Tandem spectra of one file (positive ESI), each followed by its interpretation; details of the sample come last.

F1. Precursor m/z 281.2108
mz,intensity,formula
109.1015,100,C8H13+
281.2110,88,C17H29O3+ precursor
95.0860,86,C7H11+
107.0859,75,C8H11+
121.1013,63,
123.1169,63,C9H15+
123.0806,57,
135.1168,50,
263.2004,49,C17H27O2+ loss of H2O
149.1324,49,C11H17+
81.0704,46,C6H9+
147.1167,45,C11H15+
137.0961,42,
111.0807,37,C7H11O+
Interpretation: The ion is C17H29O3+. Confidence 0.99. Eluted at 581 s.

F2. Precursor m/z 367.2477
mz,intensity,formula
123.0806,100,
121.1013,63,
109.1014,59,C8H13+
95.0860,47,C7H11+
107.0858,38,C8H11+
123.1169,29,C9H15+
147.1167,29,C11H15+
137.0960,28,
119.0857,26,C9H11+
97.0652,25,C6H9O+
81.0704,24,C6H9+
109.0651,24,C7H9O+
133.1012,22,
111.0807,22,
Interpretation: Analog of 6-Oxocativic acid (CC1=CC(=O)C2C(C)(C)CCCC2(C)C1CCC(C)CC(=O)O); mass difference +46.0055, +CH2O2. That gives C21H34O5 ([M+H]+). Treat the relationship as a lead only. Eluted at 589 s.

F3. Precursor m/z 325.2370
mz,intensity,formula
109.1015,100,C8H13+
95.0860,85,C7H11+
121.1014,58,
123.0806,57,
107.0858,51,C8H11+
123.1170,49,C9H15+
81.0704,47,C6H9+
307.2267,36,C19H31O3+ loss of H2O
135.1169,35,
289.2163,35,C19H29O2+ loss of 2 H2O
119.0857,31,C9H11+
149.1325,31,C11H17+
137.0961,27,
83.0860,27,C6H11+
Interpretation: Level 3: related to the [M+H-H2O]+ ion of 5-hydroxyculmorin, CC1(C)C(O)CCC2(C)C3C(O)CC2(C)C(O)C31, with +C4H8O2 (+88.0524 Da). That gives C19H33O4+. The formula is firmer than the structure. Eluted at 580 s.

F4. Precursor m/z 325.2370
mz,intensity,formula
307.2270,100,C19H31O3+ loss of H2O
109.1015,77,C8H13+
279.2317,76,
289.2163,75,C19H29O2+ loss of 2 H2O
95.0860,73,C7H11+
121.1014,56,
261.2212,50,
137.0961,42,
151.1118,41,C10H15O+
107.0859,41,C8H11+
123.0806,40,
123.1170,39,C9H15+
97.1016,37,C7H13+
81.0705,37,C6H9+
Interpretation: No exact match. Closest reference: FA 18:2;O3 ([M+H-H2O]+ 311.2217), shifted by +14.0157 (+CH2). Ion formula C19H33O4+. The link is tentative. Eluted at 595 s.

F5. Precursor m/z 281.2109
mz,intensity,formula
109.1015,100,C8H13+
95.0860,81,C7H11+
123.0806,64,
107.0858,62,C8H11+
121.1013,57,
123.1170,54,C9H15+
149.1325,53,C11H17+
263.1997,51,
135.1169,46,
281.2101,41,C17H29O3+ precursor
81.0705,40,C6H9+
147.1168,36,C11H15+
133.1012,34,
137.0961,32,
Interpretation: The ion is C17H29O3+. Confidence 0.99. Eluted at 587 s.

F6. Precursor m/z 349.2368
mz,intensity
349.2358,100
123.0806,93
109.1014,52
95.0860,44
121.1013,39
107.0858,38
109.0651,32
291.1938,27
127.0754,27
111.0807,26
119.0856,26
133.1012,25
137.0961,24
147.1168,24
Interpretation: Unassigned. Eluted at 587 s.

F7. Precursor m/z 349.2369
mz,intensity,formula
123.0806,100,
127.0755,57,C7H11O2+
349.2352,44,C21H33O4+ precursor
219.1378,39,C14H19O2+
291.1950,37,
111.0807,36,C7H11O+
109.1015,35,C8H13+
105.0702,30,C8H9+
207.1378,30,C13H19O2+
109.0651,28,C7H9O+
147.1167,25,C11H15+
107.0858,25,C8H11+
163.1116,22,C11H15O+
81.0341,20,C5H5O+
Interpretation: The ion is C21H33O4+. Confidence 1.00. Eluted at 593 s.

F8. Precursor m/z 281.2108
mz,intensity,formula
95.0860,100,C7H11+
109.1014,89,C8H13+
135.1168,56,
123.1169,47,C9H15+
121.1013,41,
107.0858,41,C8H11+
81.0705,40,C6H9+
123.0806,37,
263.2000,36,
221.1898,33,C15H25O+ loss of C2H4O2
281.2105,28,C17H29O3+ precursor
149.1325,27,C11H17+
133.1012,26,
119.0857,25,C9H11+
Interpretation: The ion is C17H29O3+. Confidence 0.99. Eluted at 594 s.

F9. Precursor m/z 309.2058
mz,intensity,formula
123.0806,100,
121.1013,62,
109.1015,56,C8H13+
95.0860,43,C7H11+
137.0597,37,C8H9O2+
107.0858,32,C8H11+
111.0807,30,C7H11O+
251.1639,29,C15H23O3+ loss of C3H6O
123.1169,27,C9H15+
81.0705,25,C6H9+
163.1116,24,C11H15O+
135.1168,24,
159.1168,20,C12H15+
113.0600,20,C6H9O2+
Interpretation: The ion is C18H29O4+. Confidence 0.98. Eluted at 596 s.

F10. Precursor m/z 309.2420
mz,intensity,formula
123.0806,100,
121.1013,58,
109.1015,42,C8H13+
251.1639,42,C15H23O3+ loss of C4H10
95.0860,38,C7H11+
111.0807,31,C7H11O+
163.1116,27,C11H15O+
107.0859,24,C8H11+
159.1167,22,C12H15+
123.1169,22,C9H15+
193.0414,22,
113.0600,21,C6H9O2+
139.1116,19,C9H15O+
135.1169,18,
Interpretation: The ion is C19H33O3+. Confidence 1.00. Eluted at 593 s.

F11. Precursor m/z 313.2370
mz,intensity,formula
109.1015,100,C8H13+
95.0860,91,C7H11+
97.1016,60,C7H13+
141.0910,60,C8H13O2+
123.1169,60,C9H15+
121.1013,58,
83.0861,54,C6H11+
277.2159,54,C18H29O2+ loss of 2 H2O
268.2633,53,
81.0705,52,C6H9+
123.0806,52,
107.0858,51,C8H11+
135.1169,38,
111.1171,38,C8H15+
Interpretation: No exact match. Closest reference: FA 18:2 ([M+H]+ 281.2475), shifted by +31.9898 (+O2). So [M+H]+ of C18H32O4. The link is tentative. Eluted at 588 s.

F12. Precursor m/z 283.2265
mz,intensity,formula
109.1015,100,C8H13+
265.2160,48,C17H29O2+ loss of H2O
95.0860,46,C7H11+
123.1170,29,C9H15+
135.1169,27,
149.1325,26,C11H17+
107.0858,24,C8H11+
123.0806,22,
121.1014,22,
81.0704,22,C6H9+
189.1637,17,C14H21+ loss of C3H10O3
83.0861,14,C6H11+
119.0857,14,C9H11+
133.1012,14,
Interpretation: The ion is C17H31O3+. Confidence 0.99. Eluted at 594 s.

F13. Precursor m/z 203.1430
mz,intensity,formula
203.1429,100,C14H19O+ precursor
81.0704,21,C6H9+
161.0959,18,C11H13O+ loss of C3H6
83.0496,16,C5H7O+
121.1013,10,
147.0803,10,C10H11O+ loss of C4H8
79.0548,9,C6H7+
185.1324,5,C14H17+ loss of H2O
170.1088,3,C13H14+•
119.0856,3,C9H11+ loss of C5H8O
145.1011,3,
133.1011,3,
135.0804,3,
175.1117,3,C12H15O+ loss of C2H4
Interpretation: The ion is C14H19O+. Confidence 1.00. Eluted at 587 s.

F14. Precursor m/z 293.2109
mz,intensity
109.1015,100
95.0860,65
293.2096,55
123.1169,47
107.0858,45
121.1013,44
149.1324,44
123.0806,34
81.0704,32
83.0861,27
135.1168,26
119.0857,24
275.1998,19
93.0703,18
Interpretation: Unknown. Eluted at 595 s.

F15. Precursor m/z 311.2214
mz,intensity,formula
109.1015,100,C8H13+
95.0860,75,C7H11+
123.0806,53,
121.1013,53,
107.0859,47,C8H11+
123.1170,42,C9H15+
81.0704,36,C6H9+
149.1324,35,C11H17+
265.2160,32,C17H29O2+ loss of CH2O2
83.0861,31,C6H11+
293.2113,29,C18H29O3+ loss of H2O
135.1168,27,
137.1324,25,C10H17+
119.0857,24,C9H11+
Interpretation: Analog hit: FA 17:2;O | [M+H-H2O]+ | delta +46.0055 | +CH2O2. That gives C18H31O4+. Treat the relationship as a lead only. Eluted at 589 s.

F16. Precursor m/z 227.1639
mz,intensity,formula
135.1168,100,
227.1634,96,C13H23O3+ precursor
209.1533,80,C13H21O2+ loss of H2O
121.1013,79,
107.0858,69,C8H11+
127.0754,55,C7H11O2+
173.1324,49,C13H17+ loss of 3 H2O
149.1324,48,C11H17+ loss of C2H6O3
109.1015,46,C8H13+
191.1429,46,C13H19O+ loss of 2 H2O
95.0860,46,C7H11+
133.1012,35,
147.1167,33,C11H15+ loss of C2H8O3
93.0703,33,C7H9+
Interpretation: The ion is C13H23O3+. Confidence 1.00. Eluted at 591 s.

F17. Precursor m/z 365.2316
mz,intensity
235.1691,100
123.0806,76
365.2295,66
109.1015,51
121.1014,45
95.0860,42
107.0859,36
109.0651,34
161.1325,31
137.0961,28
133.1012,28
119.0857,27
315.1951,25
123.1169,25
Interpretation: Not annotated. Eluted at 590 s.

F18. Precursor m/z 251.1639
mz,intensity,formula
251.1643,100,C15H23O3+ precursor
123.0806,91,
109.1015,69,C8H13+
95.0860,67,C7H11+
135.1168,49,
219.1378,45,C14H19O2+ loss of CH4O
121.1014,41,
191.1431,40,C13H19O+ loss of C2H4O2
119.0857,38,C9H11+
107.0858,37,C8H11+
175.1481,36,C13H19+ loss of C2H4O3
173.1325,34,C13H17+ loss of C2H6O3
133.1012,33,
159.1169,31,C12H15+ loss of C3H8O3
Interpretation: The ion is C15H23O3+. Confidence 1.00. Eluted at 596 s.

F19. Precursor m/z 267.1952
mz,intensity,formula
249.1848,100,C16H25O2+ loss of H2O
109.1015,99,C8H13+
95.0860,83,C7H11+
123.0806,73,
121.1013,71,
267.1964,70,C16H27O3+ precursor
133.1012,59,
119.0857,58,C9H11+
107.0859,57,C8H11+
81.0704,52,C6H9+
123.1169,49,C9H15+
83.0861,47,C6H11+
135.1168,42,
231.1743,40,C16H23O+ loss of 2 H2O
Interpretation: The ion is C16H27O3+. Confidence 0.97. Eluted at 591 s.

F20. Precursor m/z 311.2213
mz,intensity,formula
109.1015,100,C8H13+
95.0860,77,C7H11+
293.2103,76,
123.0806,69,
121.1013,66,
275.2003,63,C18H27O2+ loss of 2 H2O
107.0859,61,C8H11+
265.2161,54,C17H29O2+ loss of CH2O2
149.1325,53,C11H17+
123.1169,47,C9H15+
137.0961,46,
81.0704,42,C6H9+
119.0857,35,C9H11+
135.1168,32,
Interpretation: The ion is C18H31O4+. Confidence 1.00. Eluted at 583 s.

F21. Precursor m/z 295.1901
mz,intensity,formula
123.0806,100,
95.0860,93,C7H11+
109.1014,86,C8H13+
277.2152,84,
121.1013,76,
107.0858,61,C8H11+
81.0704,52,C6H9+
135.1168,49,
97.0652,45,C6H9O+
123.0442,44,C7H7O2+
123.1169,42,C9H15+
119.0857,40,C9H11+
83.0861,40,C6H11+
137.0961,36,
Interpretation: The ion is C17H27O4+. Confidence 0.99. Eluted at 590 s.

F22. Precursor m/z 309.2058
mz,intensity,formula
123.0806,100,
121.1014,68,
109.1015,60,C8H13+
95.0860,53,C7H11+
107.0859,37,C8H11+
251.1640,31,C15H23O3+ loss of C3H6O
111.0807,31,C7H11O+
163.1117,28,C11H15O+
81.0704,28,C6H9+
137.0961,27,
123.1169,26,C9H15+
135.1168,24,
119.0857,24,C9H11+
113.0600,24,C6H9O2+
Interpretation: The ion is C18H29O4+. Confidence 0.98. Eluted at 589 s.

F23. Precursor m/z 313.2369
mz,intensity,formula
109.1015,100,C8H13+
95.0860,46,C7H11+
123.1169,42,C9H15+
121.1013,32,
107.0858,27,C8H11+
149.1324,25,C11H17+
135.1168,24,
83.0861,24,C6H11+
231.2106,23,C17H27+ loss of CH6O4
295.2264,23,
277.2159,23,
81.0704,22,C6H9+
123.0806,20,
151.1480,19,C11H19+
Interpretation: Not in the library, but it fragments like Nephrosteranic acid (CCCCCCCCCCCC1OC(=O)C(C)C1C(=O)O) offset by +14.0157 = +CH2. Likely C18H32O4, observed as [M+H]+. Treat the relationship as a lead only. Eluted at 582 s.

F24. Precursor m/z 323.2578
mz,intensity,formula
109.1014,100,C8H13+
95.0860,80,C7H11+
123.0806,76,
121.1013,60,
107.0858,51,C8H11+
123.1169,46,C9H15+
137.0961,45,
305.2111,43,
81.0704,38,C6H9+
172.1411,38,
135.1168,36,
149.1324,36,C11H17+
137.0597,33,C8H9O2+
133.1012,32,
Interpretation: The ion is C20H35O3+. Confidence 1.00. Eluted at 590 s.

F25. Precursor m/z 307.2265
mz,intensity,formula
109.1015,100,C8H13+
95.0860,87,C7H11+
121.1014,72,
123.0806,65,
111.0443,62,
107.0858,62,C8H11+
307.2259,54,C19H31O3+ precursor
123.1170,49,C9H15+
109.0651,48,C7H9O+
81.0705,46,C6H9+
83.0861,43,C6H11+
135.1169,43,
97.1016,42,C7H13+
137.0961,40,
Interpretation: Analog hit: FA 18:3;O2 | [M+H-H2O]+ | delta +14.0157 | +CH2. Ion formula C19H31O3+. Most simply one more CH2 (methylated form or homolog), position undetermined. The formula is firmer than the structure. Eluted at 597 s.

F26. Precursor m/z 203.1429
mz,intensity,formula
203.1430,100,C14H19O+ precursor
81.0705,21,C6H9+
161.0960,18,C11H13O+ loss of C3H6
83.0497,15,C5H7O+
147.0804,10,C10H11O+ loss of C4H8
121.1013,10,
79.0549,8,C6H7+
185.1324,6,C14H17+ loss of H2O
119.0857,4,C9H11+ loss of C5H8O
133.1012,4,
170.1090,4,C13H14+•
175.1118,3,C12H15O+ loss of C2H4
157.1011,3,C12H13+ loss of C2H6O
145.1011,3,
Interpretation: The ion is C14H19O+. Confidence 1.00. Eluted at 593 s.

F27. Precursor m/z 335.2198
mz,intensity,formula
335.2193,100,C18H32NaO4+ precursor
123.0806,33,
109.1015,15,C8H13+
95.0860,13,C7H11+
121.1014,12,
107.0858,9,C8H11+
317.2110,9,
139.0754,8,C8H11O2+
119.0857,8,C9H11+
109.0651,8,C7H9O+
123.1170,7,C9H15+
137.0961,7,
133.1012,7,
81.0704,7,C6H9+
Interpretation: The ion is C18H32NaO4+. This ion alone may not settle the call. Confidence 0.97. Eluted at 594 s.

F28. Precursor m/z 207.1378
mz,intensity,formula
85.0290,100,C4H5O2+
123.1170,66,C9H15+ loss of C4H4O2
207.1378,19,C13H19O2+ precursor
189.1273,9,C13H17O+ loss of H2O
81.0705,7,C6H9+
149.0962,7,C10H13O+ loss of C3H6O
149.1324,6,C11H17+ loss of C2H2O2
165.1273,5,C11H17O+ loss of C2H2O
119.0858,5,C9H11+ loss of C4H8O2
147.1168,5,C11H15+ loss of C2H4O2
107.0859,5,C8H11+
95.0860,5,C7H11+
109.0651,5,C7H9O+ loss of C6H10O
133.1012,5,
Interpretation: The ion is C13H19O2+. May be an in-source fragment. Confidence 1.00. Eluted at 585 s.

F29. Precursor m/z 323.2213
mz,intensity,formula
109.1015,100,C8H13+
137.0597,95,C8H9O2+
123.0806,93,
305.2112,89,C19H29O3+ loss of H2O
323.2199,85,C19H31O4+ precursor
95.0860,78,C7H11+
121.1013,67,
107.0858,54,C8H11+
81.0704,46,C6H9+
137.0960,44,
123.1169,44,C9H15+
149.1324,43,C11H17+
287.2008,42,C19H27O2+ loss of 2 H2O
177.1273,41,C12H17O+
Interpretation: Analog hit: FA 18:2;O3 | [M+H-2H2O]+ | delta +30.0106 | +CH2O. Ion formula C19H31O4+. The link is tentative. Eluted at 586 s.

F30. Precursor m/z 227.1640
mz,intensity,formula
135.1169,100,
121.1014,80,
227.1644,76,C13H23O3+ precursor
107.0859,74,C8H11+
209.1531,53,
95.0860,51,C7H11+
127.0755,47,C7H11O2+
109.1015,45,C8H13+
149.1326,44,C11H17+ loss of C2H6O3
173.1325,44,C13H17+ loss of 3 H2O
191.1431,39,C13H19O+ loss of 2 H2O
133.1013,39,
93.0704,34,C7H9+
147.1167,34,C11H15+ loss of C2H8O3
Interpretation: The ion is C13H23O3+. Confidence 1.00. Eluted at 597 s.

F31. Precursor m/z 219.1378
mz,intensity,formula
219.1382,100,C14H19O2+ precursor
177.1273,60,C12H17O+ loss of C2H2O
173.1324,35,C13H17+ loss of CH2O2
149.0960,24,C10H13O+ loss of C4H6O
123.0806,22,
159.1167,18,C12H15+ loss of C2H4O2
203.1429,15,
145.1011,14,
121.1014,13,
119.0857,12,C9H11+
131.0856,12,C10H11+ loss of C4H8O2
123.0442,11,C7H7O2+ loss of C7H12
95.0859,11,C7H11+
201.1273,11,C14H17O+ loss of H2O
Interpretation: The ion is C14H19O2+. Confidence 1.00. Eluted at 581 s.

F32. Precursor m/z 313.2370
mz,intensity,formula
277.2160,100,C18H29O2+ loss of 2 H2O
295.2266,62,C18H31O3+ loss of H2O
109.1015,53,C8H13+
95.0860,45,C7H11+
121.1014,35,
111.0808,33,C7H11O+
107.0859,31,C8H11+
137.0961,29,
81.0704,29,C6H9+
149.1325,25,C11H17+
123.1170,25,C9H15+
135.1168,22,
83.0861,21,C6H11+
151.1117,20,C10H15O+
Interpretation: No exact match. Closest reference: FA 18:2;O3 ([M+H-H2O]+ 311.2217), shifted by +2.0157 (+H2). That gives C18H33O4+. Reads as two more hydrogens (a reduced form). Treat the relationship as a lead only. Eluted at 594 s.

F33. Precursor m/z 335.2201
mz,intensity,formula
335.2192,100,C18H32NaO4+ precursor
123.0806,29,
317.2101,20,C18H30NaO3+ loss of H2O
109.1015,17,C8H13+
107.0858,14,C8H11+
95.0860,14,C7H11+
121.1013,13,
119.0857,10,C9H11+
247.2030,9,C15H28NaO+ loss of C3H4O3
133.1013,9,
109.0651,8,C7H9O+
123.1169,8,C9H15+
137.0961,8,
81.0704,8,C6H9+
Interpretation: The ion is C18H32NaO4+. This ion alone may not settle the call. Confidence 0.95. Eluted at 582 s.

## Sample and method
Source given for the study: environmental samples
MS platform: Q Exactive
Sample metadata: extract: PPL solid-phase extraction; material: seawater dissolved organic matter
Data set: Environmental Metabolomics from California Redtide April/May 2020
